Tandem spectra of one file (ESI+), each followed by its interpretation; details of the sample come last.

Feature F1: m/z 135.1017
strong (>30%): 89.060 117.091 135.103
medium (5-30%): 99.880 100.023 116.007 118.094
C6H15O3+; most likely C6H14O3 as [M+H]+. No structure assigned. tR 1.4 min.
Structure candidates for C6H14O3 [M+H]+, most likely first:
2-(2-Ethoxyethoxy)ethanol, CCOCCOCCO, p=41%
something else, p=59%
Annotated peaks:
135.103 = C6H15O3+ precursor
117.091 = C6H13O2+ loss of H2O
89.060 = C4H9O2+ loss of C2H6O

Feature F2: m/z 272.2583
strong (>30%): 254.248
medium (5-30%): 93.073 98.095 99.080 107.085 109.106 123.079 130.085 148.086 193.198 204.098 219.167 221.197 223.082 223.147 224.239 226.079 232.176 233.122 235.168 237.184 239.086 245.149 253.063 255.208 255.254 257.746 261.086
Composition C16H34NO2+; not identified further. tR 5.1 min.
Annotated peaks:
254.248 = C16H32NO+ loss of H2O
224.239 = C15H30N+ loss of CH4O2
130.085 = C6H12NO2+
123.079 = C8H11O+
107.085 = C8H11+
99.080 = C6H11O+
98.095 = C6H12N+

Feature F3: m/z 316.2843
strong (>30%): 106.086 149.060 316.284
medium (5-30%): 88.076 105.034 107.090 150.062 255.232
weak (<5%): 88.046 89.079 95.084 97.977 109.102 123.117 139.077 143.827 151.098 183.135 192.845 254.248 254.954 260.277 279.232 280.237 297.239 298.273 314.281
C18H38NO3+; most likely C18H37NO3 as [M+H]+. No structure assigned. Likely class: Fatty Acyls. tR 6.0 min.
Structure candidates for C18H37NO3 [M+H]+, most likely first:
N,N-bis(2-hydroxyethyl)tetradecanamide, CCCCCCCCCCCCCC(=O)N(CCO)CCO, p=40%
something else, p=60%
Annotated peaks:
298.273 = C18H36NO2+ loss of H2O
255.232 = C16H31O2+ loss of C2H7NO
106.086 = C4H12NO2+
88.076 = C4H10NO+

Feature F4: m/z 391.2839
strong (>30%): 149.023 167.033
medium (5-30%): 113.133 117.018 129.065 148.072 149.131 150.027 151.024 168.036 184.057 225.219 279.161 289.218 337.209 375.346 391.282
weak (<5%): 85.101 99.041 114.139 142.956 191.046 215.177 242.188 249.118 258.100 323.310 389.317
C24H39O4+; most likely C24H38O4 as [M+H]+. No structure assigned. Likely class: Benzene and substituted derivatives. tR 8.6 min.
Annotated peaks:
391.282 = C24H39O4+ precursor
289.218 = C19H29O2+
279.161 = C16H23O4+
167.033 = C8H7O4+
149.023 = C8H5O3+
117.018 = C4H5O4+
113.133 = C8H17+

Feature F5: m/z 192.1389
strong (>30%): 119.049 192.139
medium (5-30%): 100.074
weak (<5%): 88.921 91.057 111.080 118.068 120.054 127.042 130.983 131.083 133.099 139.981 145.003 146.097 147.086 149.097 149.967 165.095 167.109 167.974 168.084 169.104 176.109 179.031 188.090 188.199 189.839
C12H18NO+; most likely C12H17NO as [M+H]+. No structure assigned. Likely class: Benzene and substituted derivatives. tR 4.4 min.
Structure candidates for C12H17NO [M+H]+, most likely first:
DEET, CCN(CC)C(=O)c1cccc(C)c1, p=32%
N,N-diethyl-4-methylbenzamide, CCN(CC)C(=O)c1ccc(C)cc1, p=12%
N,N-diethyl-2-methylbenzamide, CCN(CC)C(=O)c1ccccc1C, p=4%
something else, p=52%
Annotated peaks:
192.139 = C12H18NO+ precursor
149.097 = C10H13O+ loss of C2H5N
146.097 = C10H12N+ loss of C2H6O
119.049 = C8H7O+ loss of C4H11N
100.074 = C5H10NO+ loss of C7H8

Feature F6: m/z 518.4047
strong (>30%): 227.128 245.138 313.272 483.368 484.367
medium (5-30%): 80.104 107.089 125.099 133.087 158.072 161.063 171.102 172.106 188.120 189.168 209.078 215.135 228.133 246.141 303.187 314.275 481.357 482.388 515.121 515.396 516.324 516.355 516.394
Composition C28H56NO7+; not identified further. Likely class: Glycerolipids. tR 8.0 min.
Annotated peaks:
484.367 = C27H50NO6+ loss of CH6O
483.368 = C28H51O6+ loss of H2O + NH3
482.388 = C28H52NO5+ loss of 2 H2O
313.272 = C19H37O3+
245.138 = C12H21O5+
227.128 = C12H19O4+
171.102 = C9H15O3+

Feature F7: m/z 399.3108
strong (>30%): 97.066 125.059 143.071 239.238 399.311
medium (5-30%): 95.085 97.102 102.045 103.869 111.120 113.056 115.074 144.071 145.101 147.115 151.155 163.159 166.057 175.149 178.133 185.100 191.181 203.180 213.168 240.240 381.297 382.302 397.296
C23H43O5+; most likely C23H42O5 as [M+H]+. No structure assigned. tR 7.8 min.
Annotated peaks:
399.311 = C23H43O5+ precursor
381.297 = C23H41O4+ loss of H2O
239.238 = C16H31O+
203.180 = C15H23+
191.181 = C14H23+
175.149 = C13H19+
145.101 = C11H13+
143.071 = C7H11O3+
125.059 = C7H9O2+
115.074 = C6H11O2+
97.102 = C7H13+
97.066 = C6H9O+
95.085 = C7H11+

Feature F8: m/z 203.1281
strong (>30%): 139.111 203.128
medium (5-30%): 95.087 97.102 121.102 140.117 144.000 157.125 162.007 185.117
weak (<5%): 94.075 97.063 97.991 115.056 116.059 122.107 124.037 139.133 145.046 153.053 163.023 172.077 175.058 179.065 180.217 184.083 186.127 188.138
Composition C10H19O4+; not identified further. tR 3.6 min.
Structure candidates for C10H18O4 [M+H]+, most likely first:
Sebacic acid, O=C(O)CCCCCCCCC(=O)O, p=24%
something else, p=76%
Annotated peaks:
203.128 = C10H19O4+ precursor
185.117 = C10H17O3+ loss of H2O
139.111 = C9H15O+ loss of CH2O2 + H2O
121.102 = C9H13+ loss of CH6O4
97.102 = C7H13+
97.063 = C6H9O+
95.087 = C7H11+

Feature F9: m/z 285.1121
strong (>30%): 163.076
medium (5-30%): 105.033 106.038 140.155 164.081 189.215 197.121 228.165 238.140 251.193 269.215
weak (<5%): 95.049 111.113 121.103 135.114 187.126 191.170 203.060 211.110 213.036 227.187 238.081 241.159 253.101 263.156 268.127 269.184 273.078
C17H17O4+; most likely C17H16O4 as [M+H]+. No structure assigned. Likely class: Benzene and substituted derivatives. tR 5.9 min.
Structure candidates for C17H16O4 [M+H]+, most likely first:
CC(COC(=O)c1ccccc1)OC(=O)c1ccccc1, p=50%
3-benzoyloxypropyl benzoate, O=C(OCCCOC(=O)c1ccccc1)c1ccccc1, p=19%
something else, p=31%
Annotated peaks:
211.110 = C15H15O+ loss of C2H2O3
163.076 = C10H11O2+
105.033 = C7H5O+
95.049 = C6H7O+

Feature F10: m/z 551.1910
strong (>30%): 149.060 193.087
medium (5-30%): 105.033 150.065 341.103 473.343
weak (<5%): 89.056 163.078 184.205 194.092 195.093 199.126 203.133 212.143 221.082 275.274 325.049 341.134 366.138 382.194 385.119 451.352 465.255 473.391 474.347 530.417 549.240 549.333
C30H31O10+; most likely C30H30O10 as [M+H]+. No structure assigned. Likely class: Benzene and substituted derivatives. tR 6.1 min.
Structure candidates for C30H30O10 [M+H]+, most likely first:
O=C(OCCOCCOC(=O)c1ccccc1C(=O)OCCOCCOC(=O)c1ccccc1)c1ccccc1 (in silico), p=22%
something else, p=78%
Annotated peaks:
341.103 = C19H17O6+
193.087 = C11H13O3+
149.060 = C9H9O2+
105.033 = C7H5O+

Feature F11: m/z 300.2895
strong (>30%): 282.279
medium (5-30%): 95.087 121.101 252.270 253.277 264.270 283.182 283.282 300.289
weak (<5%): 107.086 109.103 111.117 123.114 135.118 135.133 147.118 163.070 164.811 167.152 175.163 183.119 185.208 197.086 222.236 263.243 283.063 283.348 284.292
C18H38NO2+; most likely C18H37NO2 as [M+H]+. No structure assigned. tR 5.7 min.
Annotated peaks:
300.289 = C18H38NO2+ precursor
282.279 = C18H36NO+ loss of H2O
264.270 = C18H34N+ loss of 2 H2O
252.270 = C17H34N+ loss of CH4O2
121.101 = C9H13+
95.087 = C7H11+

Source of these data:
Organism or sample type: Homo sapiens
Mass spectrometer: maXis (Bruker Daltonics maXis series)
Preparation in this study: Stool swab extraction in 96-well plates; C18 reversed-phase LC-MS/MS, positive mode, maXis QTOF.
Material: human stool
Dataset: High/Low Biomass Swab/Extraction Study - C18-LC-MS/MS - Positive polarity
